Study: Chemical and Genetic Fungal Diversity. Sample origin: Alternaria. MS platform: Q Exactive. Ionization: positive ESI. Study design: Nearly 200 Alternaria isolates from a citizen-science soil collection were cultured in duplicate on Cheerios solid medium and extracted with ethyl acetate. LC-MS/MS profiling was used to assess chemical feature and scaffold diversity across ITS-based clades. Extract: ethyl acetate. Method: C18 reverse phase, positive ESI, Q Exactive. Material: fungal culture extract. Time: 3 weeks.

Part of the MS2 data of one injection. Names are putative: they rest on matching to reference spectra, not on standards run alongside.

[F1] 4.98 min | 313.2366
strong (>30%): 141.1271 [C9H17O+] 277.2155 [C18H29O2+] 295.2259 [C18H31O3+]
medium (5-30%): 67.0542 [C5H7+] 71.0854 [C5H11+] 81.0697 [C6H9+] 83.0853 [C6H11+] 93.0697 [C7H9+] 95.0853 [C7H11+] 97.1010 [C7H13+] 99.0802 [C6H11O+] 105.0696 [C8H9+] 107.0853 [C8H11+] 109.1010 [C8H13+] 125.0958 [C8H13O+] 133.1009 [C10H13+] 135.1165 [C10H15+] 148.1116 163.1112 [C11H15O+] 169.1219 [C10H17O2+] 189.1121 [C9H17O4+] 281.1641
Annotation?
Ion formula C18H33O4+; adduct and structure open. Confidence 1.00.

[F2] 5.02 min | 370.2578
strong (>30%): 121.1009 [C9H13+] 125.0958 [C8H13O+] 143.1064 [C8H15O2+] 177.0905 [C11H13O2+] 299.1997 [C20H27O2+] 317.2102 [C20H29O3+] 335.2212 [C20H31O4+]
medium (5-30%): 71.0491 [C4H7O+] 81.0697 [C6H9+] 95.0853 [C7H11+] 97.1010 [C7H13+] 105.0696 [C8H9+] 107.0853 [C8H11+] 109.1009 [C8H13+] 123.1166 [C9H15+] 139.1114 [C9H15O+] 149.0957 [C10H13O+] 151.1114 [C10H15O+] 167.1064 [C10H15O2+] 211.1448 300.2046 318.2137
Identity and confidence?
C20H36NO5+; most likely C20H32O5 as [M+NH4]+. No structure assigned. Confidence 0.99.

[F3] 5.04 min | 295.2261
strong (>30%): 71.0854 [C5H11+] 99.0802 [C6H11O+] 277.2155 [C18H29O2+] 295.2262 [C18H31O3+ (precursor)]
medium (5-30%): 67.0542 [C5H7+] 79.0541 [C6H7+] 81.0697 [C6H9+] 83.0853 [C6H11+] 93.0697 [C7H9+] 95.0853 [C7H11+] 97.1010 [C7H13+] 107.0853 [C8H11+] 109.1010 [C8H13+] 121.1009 [C9H13+] 125.0959 [C8H13O+] 135.1165 [C10H15+] 141.1270 [C9H17O+] 151.1114 [C10H15O+] 161.1320 [C12H17+] 163.1112 [C11H15O+] 189.1385 278.2477
What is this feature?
Ion formula C18H31O3+; adduct and structure open. Confidence 1.00.

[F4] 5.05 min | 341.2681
strong (>30%): 71.0490 [C4H7O+] 81.0697 [C6H9+] 93.0697 [C7H9+] 95.0853 [C7H11+] 105.0696 [C8H9+] 107.0853 [C8H11+] 109.1010 [C8H13+] 119.0853 [C9H11+] 121.1009 [C9H13+] 123.1166 [C9H15+] 127.1115 [C8H15O+] 135.1166 [C10H15+] 139.1115 [C9H15O+] 147.1165 [C11H15+] 149.1322 [C11H17+] 189.1634 201.1634 275.2364 [C19H31O+] 287.2364 [C20H31O+] 305.2469 [C20H33O2+] 323.0905 323.2583 [C20H35O3+]
What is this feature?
C20H37O4+; most likely C20H36O4 as [M+H]+. No structure assigned. Confidence 0.84.

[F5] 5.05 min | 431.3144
strong (>30%): 253.1945 [C19H25+] 271.2050 [C19H27O+] 413.3039
medium (5-30%): 85.0646 107.0853 [C8H11+] 109.1009 [C8H13+] 113.0594 121.1009 [C9H13+] 133.1008 [C10H13+] 147.1164 [C11H15+] 157.1008 [C12H13+] 159.1164 [C12H15+] 175.1113 [C12H15O+] 254.1978 272.2084 355.2620 414.3073 431.3143 [C27H43O4+ (precursor)]
weak (<5%): 67.0542 145.1009 [C11H13+] 171.1164 [C13H15+] 197.1320 [C15H17+]
What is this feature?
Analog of diosgenin (CC1CCC2(OC1)OC1CC3C4CC=C5CC(O)CCC5(C)C4CCC3(C)C1C2C); mass difference +15.9949, +O. Ion C27H43O4+, neutral C27H42O4. Probably an extra oxygen (hydroxylated or oxidized form); the site is not known. The scaffold is a hypothesis.

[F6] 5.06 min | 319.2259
strong (>30%): 71.0491 [C4H7O+] 81.0698 [C6H9+] 95.0489 [C6H7O+] 95.0854 [C7H11+] 105.0697 [C8H9+] 107.0853 [C8H11+] 109.1010 [C8H13+] 119.0854 [C9H11+] 121.1009 [C9H13+] 127.1115 [C8H15O+] 133.1009 [C10H13+] 145.1008 [C11H13+] 147.1165 [C11H15+] 155.1063 [C9H15O2+] 173.1320 [C13H17+] 287.0181 301.2156 [C20H29O2+] 319.2256 [C20H31O3+ (precursor)]
medium (5-30%): 93.0697 [C7H9+] 135.1166 [C10H15+] 151.1115 [C10H15O+] 159.1165 [C12H15+]
Best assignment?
Ion formula C20H31O3+; adduct and structure open. Confidence 0.99.

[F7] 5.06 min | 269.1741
strong (>30%): 251.1636 [C15H23O3+]
medium (5-30%): 69.0698 [C5H9+] 141.0544 [C7H9O3+] 153.0543 [C8H9O3+] 252.1670
weak (<5%): 81.0697 93.0697 95.0854 105.0697 107.0854 109.1010 119.0854 125.0231 [C6H5O3+] 133.1009 135.1166 [C10H15+] 145.1009 159.1165 173.1322 181.0853 199.1480 209.1165 213.1634
Which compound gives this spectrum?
Ion formula C15H25O4+; adduct and structure open. Confidence 1.00.

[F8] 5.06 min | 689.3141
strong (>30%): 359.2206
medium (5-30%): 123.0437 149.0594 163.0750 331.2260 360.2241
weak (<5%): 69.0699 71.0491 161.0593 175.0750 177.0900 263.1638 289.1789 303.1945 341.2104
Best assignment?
No annotation.

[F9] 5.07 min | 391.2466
strong (>30%): 149.0231 [C8H5O3+] 391.2462 [C23H35O5+ (precursor)]
medium (5-30%): 57.0701 [C4H9+] 71.0854 [C5H11+] 105.0697 [C8H9+] 112.0755 167.0336 [C8H7O4+] 177.0879 207.0986 209.1144 237.1112 [C13H17O4+] 283.1507 333.2199
weak (<5%): 69.0334 150.0263 154.0860 180.1012 214.1221 333.1734 345.2395 347.2195 351.1836
What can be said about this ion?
Ion formula C23H35O5+; adduct and structure open. Confidence 0.94.

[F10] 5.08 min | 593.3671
strong (>30%): 157.1008 [C12H13+] 253.1945 [C19H25+] 271.2050 [C19H27O+]
medium (5-30%): 85.0282 [C4H5O2+] 85.0646 [C5H9O+] 97.0282 [C5H5O2+] 107.0853 [C8H11+] 109.1009 [C8H13+] 113.0594 [C6H9O2+] 121.1009 [C9H13+] 127.0387 [C6H7O3+] 133.1008 [C10H13+] 145.0492 [C6H9O4+] 145.1008 [C11H13+] 147.1165 [C11H15+] 159.1164 [C12H15+] 171.1164 [C13H15+] 254.1981 433.2571 [C25H37O6+] 517.3144 [C30H45O7+] 575.3561 [C33H51O8+] 593.3676 [C33H53O9+ (precursor)]
Which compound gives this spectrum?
Ion formula C33H53O9+; adduct and structure open. Confidence 1.00.

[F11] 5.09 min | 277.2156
strong (>30%): 135.1165 [C10H15+] 277.2150 [C18H29O2+ (precursor)]
medium (5-30%): 67.0542 [C5H7+] 70.0651 79.0541 [C6H7+] 81.0697 [C6H9+] 85.0646 [C5H9O+] 93.0697 [C7H9+] 95.0853 [C7H11+] 105.0696 [C8H9+] 107.0853 [C8H11+] 109.1010 [C8H13+] 119.0853 [C9H11+] 121.1009 [C9H13+] 133.1009 [C10H13+] 147.1164 [C11H15+] 149.1321 [C11H17+] 163.1112 [C11H15O+] 163.1477 [C12H19+] 231.0647 259.0598 259.2048 [C18H27O+]
Identity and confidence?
Level 4: C18H29O2+.

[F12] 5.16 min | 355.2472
strong (>30%): 67.0542 [C5H7+] 69.0698 [C5H9+] 81.0697 [C6H9+] 93.0697 [C7H9+] 95.0853 [C7H11+] 105.0697 [C8H9+] 107.0853 [C8H11+] 109.1010 [C8H13+] 119.0853 [C9H11+] 121.1009 [C9H13+] 125.0958 [C8H13O+] 127.1115 [C8H15O+] 133.1009 [C10H13+] 135.1164 [C10H15+] 137.0959 [C9H13O+] 155.1063 [C9H15O2+] 277.2152 [C18H29O2+] 295.2258 [C18H31O3+]
medium (5-30%): 107.0490 [C7H7O+] 139.1114 [C9H15O+] 143.1063 [C8H15O2+] 147.1165 [C11H15+]
Identity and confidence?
C20H35O5+; most likely C20H34O5 as [M+H]+. No structure assigned. Confidence 0.84.

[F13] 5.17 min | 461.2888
strong (>30%): 85.0646 [C5H9O+] 113.0594 [C6H9O2+] 283.1685 [C19H23O2+] 385.2359 [C24H33O4+] 425.2670 [C27H37O4+] 443.2780 [C27H39O5+] 461.2928 [C27H41O6+ (precursor)]
medium (5-30%): 67.0542 [C5H7+] 95.0489 [C6H7O+] 95.0853 [C7H11+] 105.0696 [C8H9+] 121.0647 [C8H9O+] 125.0958 [C8H13O+] 214.1226 240.1378 313.2152 [C21H29O2+] 367.2262 [C24H31O3+] 374.1824 407.2564 [C27H35O3+] 426.2696 444.2234 444.2815
What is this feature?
Ion formula C27H41O6+; adduct and structure open. Confidence 1.00.

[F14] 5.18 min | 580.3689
strong (>30%): 157.0967 [C7H13N2O2+] 194.1171 [C11H16NO2+] 453.3058 [C23H41N4O5+] 481.3007 [C24H41N4O6+] 580.3687 [C29H50N5O7+ (precursor)]
medium (5-30%): 58.0653 [C3H8N+] 70.0650 [C4H8N+] 114.0547 [C5H8NO2+] 166.1222 175.1073 [C7H15N2O3+] 185.1278 [C9H17N2O2+] 195.1206 212.1276 [C11H18NO3+] 255.1697 [C13H23N2O3+] 271.1645 [C13H23N2O4+] 279.2058 [C16H27N2O2+] 283.1646 [C14H23N2O4+] 340.2219 [C17H30N3O4+] 368.2542 [C19H34N3O4+] 439.2901 454.3089 552.3748 [C28H50N5O6+]
What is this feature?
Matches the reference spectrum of 3-L-Valinedestruxin B. Formula C29H49N5O7, ion [M+H]+, structure CCC(C)C1NC(=O)C2CCCN2C(=O)C(CC(C)C)OC(=O)CCNC(=O)C(C)N(C)C(=O)C(C(C)C)NC1=O. Stereochemistry is not determined.

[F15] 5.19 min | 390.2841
strong (>30%): 71.0854 [C5H11+] 149.0231 [C8H5O3+] 211.0597 212.0630 277.2157 [C18H29O2+] 295.2260 [C18H31O3+]
medium (5-30%): 81.0697 [C6H9+] 93.0697 [C7H9+] 95.0854 [C7H11+] 97.1010 [C7H13+] 99.0803 [C6H11O+] 109.1010 [C8H13+] 125.0959 [C8H13O+] 151.1115 [C10H15O+] 161.1322 [C12H17+] 167.0335 [C8H7O4+] 173.1173 [C9H17O3+] 177.0881 189.1119 [C9H17O4+] 207.0986 247.1477 358.0993
Identity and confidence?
C20H40NO6+; most likely C20H36O6 as [M+NH4]+. No structure assigned. Confidence 0.94.

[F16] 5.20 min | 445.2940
strong (>30%): 85.0646 [C5H9O+] 113.0594 [C6H9O2+] 267.1737 [C19H23O+] 297.2204 [C21H29O+] 409.2725 [C27H37O3+] 427.2831 [C27H39O4+] 445.2946 [C27H41O5+ (precursor)]
medium (5-30%): 67.0542 [C5H7+] 95.0489 [C6H7O+] 97.0646 [C6H9O+] 105.0697 [C8H9+] 109.0646 [C7H9O+] 177.0879 207.0986 265.1580 268.1777 285.1843 [C19H25O2+] 295.2052 [C21H27O+] 351.2309 [C24H31O2+] 369.2424 [C24H33O3+] 391.2618 [C27H35O2+] 410.2760
Identity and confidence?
Ion formula C27H41O5+; adduct and structure open. Confidence 1.00.

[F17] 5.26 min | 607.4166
strong (>30%): 100.1119 [C6H14N+] 114.0547 [C5H8NO2+] 157.0968 [C7H13N2O2+] 183.1488 [C10H19N2O+] 242.1857 [C12H24N3O2+] 270.1807 [C13H24N3O3+] 480.3169 [C24H42N5O5+] 607.4164 [C31H55N6O6+ (precursor)]
medium (5-30%): 58.0653 [C3H8N+] 70.0650 [C4H8N+] 86.0598 [C4H8NO+] 103.0864 [C4H11N2O+] 211.1437 [C11H19N2O2+] 213.1593 [C11H21N2O2+] 224.1639 [C13H22NO2+] 296.1962 [C15H26N3O3+] 338.2429 [C18H32N3O3+] 339.2420 [C22H31N2O+] 367.2324 [C18H31N4O4+] 397.2801 [C20H37N4O4+] 452.3221 [C23H42N5O4+] 481.3195
Annotation?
C31H55N6O6+; most likely C31H54N6O6 as [M+H]+. No structure assigned. Confidence 0.99.

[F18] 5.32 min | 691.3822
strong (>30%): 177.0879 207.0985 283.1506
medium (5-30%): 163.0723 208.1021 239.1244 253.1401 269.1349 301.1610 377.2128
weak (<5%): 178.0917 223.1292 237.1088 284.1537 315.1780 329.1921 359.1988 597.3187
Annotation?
Unassigned.

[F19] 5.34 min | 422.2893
strong (>30%): 112.0755 [C6H10NO+] 125.0958 [C8H13O+]
medium (5-30%): 55.0181 [C3H3O+] 110.0599 [C6H8NO+] 121.0646 [C8H9O+] 214.1222 [C14H16NO+] 236.1640 [C14H22NO2+] 275.2000 [C18H27O2+] 293.2109 [C18H29O3+] 404.2740 422.2892 [C24H40NO5+ (precursor)]
weak (<5%): 55.0544 [C4H7+] 69.0698 81.0697 95.0854 97.1011 [C7H13+] 105.0697 [C8H9+] 113.0789 167.1063 284.1281 361.2344 376.2833
Best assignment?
Ion formula probably C24H40NO5+. Confidence 0.86.

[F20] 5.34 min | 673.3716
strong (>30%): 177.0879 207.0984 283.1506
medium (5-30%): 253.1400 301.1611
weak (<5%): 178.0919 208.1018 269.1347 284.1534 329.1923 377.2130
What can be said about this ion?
No confident match or formula.

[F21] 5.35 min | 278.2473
strong (>30%): 70.0650 [C4H8N+] 278.2470 [C18H32NO+ (precursor)]
weak (<5%): 71.0683
Annotation?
C18H32NO+; most likely C18H31NO as [M+H]+. No structure assigned. Confidence 0.74.

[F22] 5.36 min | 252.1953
strong (>30%): 71.0491 [C4H7O+] 141.1271 [C9H17O+] 252.1954 [C15H26NO2+ (precursor)]
medium (5-30%): 67.0542 [C5H7+] 109.1010 [C8H13+] 191.1541 220.1693 [C14H22NO+]
weak (<5%): 69.0698 81.0697 [C6H9+] 86.0963 95.0853 [C7H11+] 107.0852 112.0755 [C6H10NO+] 136.0754 142.1307 192.1572 206.1534 [C13H20NO+] 210.1491 [C12H20NO2+] 211.1438 212.1275 234.1484 234.1832
Which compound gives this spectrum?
Ion formula C15H26NO2+; adduct and structure open. Confidence 0.99.

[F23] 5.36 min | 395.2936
strong (>30%): 69.0699 [C5H9+] 81.0697 [C6H9+] 251.1789 [C19H23+] 395.2937 [C27H39O2+ (precursor)]
medium (5-30%): 97.0646 [C6H9O+] 99.0802 [C6H11O+] 105.0697 [C8H9+] 107.0853 [C8H11+] 109.1009 [C8H13+] 121.1007 [C9H13+] 125.0958 [C8H13O+] 145.1009 [C11H13+] 147.1165 [C11H15+] 157.1009 [C12H13+] 159.1165 [C12H15+] 208.1329 213.1633 [C16H21+] 252.1828 253.1945 [C19H25+] 269.1895 [C19H25O+] 281.2256 [C21H29+] 377.2828 [C27H37O+]
Identity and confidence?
Ion formula C27H39O2+; adduct and structure open. Confidence 1.00.

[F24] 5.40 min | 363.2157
strong (>30%): 81.0697 [C6H9+] 95.0489 [C6H7O+] 95.0852 [C7H11+] 107.0852 [C8H11+] 123.0437 [C7H7O2+] 205.1582 [C14H21O+] 223.1686 [C14H23O2+] 309.1841 [C21H25O2+] 327.1944 [C21H27O3+] 345.2047 [C21H29O4+] 363.2141 [C21H31O5+ (precursor)]
medium (5-30%): 105.0696 [C8H9+] 109.1009 [C8H13+] 141.0543 [C7H9O3+] 201.0904 [C13H13O2+] 211.1115 219.1010 [C13H15O3+] 221.1161 [C13H17O3+] 229.1216 [C15H17O2+] 247.1323 [C15H19O3+] 281.1888 [C20H25O+] 299.2002 [C20H27O2+]
Annotation?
C21H31O5+; most likely C21H30O5 as [M+H]+. No structure assigned. Confidence 0.97.
Structure candidates for C21H30O5 [M+H]+, most likely first: Tricycloalternarene K, CC(CCCC(C)C1=CCC2(C)OC3=C(CC12)C(=O)CCC3O)C(=O)O, p=8%; CC(CCCC(C)C1=CCC2(C)OC3=C(CC12)C(=O)C(O)CC3)C(=O)O, p=4%; CC(C=O)=CCCC(C)C1=CCC(C)(O)C1CC1=C(O)CCC(O)C1=O, p=3%; something else, p=85%

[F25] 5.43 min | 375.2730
strong (>30%): 81.0697 [C6H9+] 95.0853 [C7H11+] 261.2207 [C18H29O+] 279.2312 [C18H31O2+] 297.2416 [C18H33O3+]
medium (5-30%): 67.0543 [C5H7+] 69.0698 [C5H9+] 93.0697 [C7H9+] 105.0697 [C8H9+] 107.0852 [C8H11+] 109.1010 [C8H13+] 121.1009 [C9H13+] 123.1165 [C9H15+] 135.1166 [C10H15+] 145.1010 [C11H13+] 147.1164 [C11H15+] 161.1322 [C12H17+] 223.1259 224.1289 225.1197 243.2102 [C18H27+] 321.2414 [C20H33O3+]
Identity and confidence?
C20H39O6+; most likely C20H38O6 as [M+H]+. No structure assigned. Confidence 0.98.
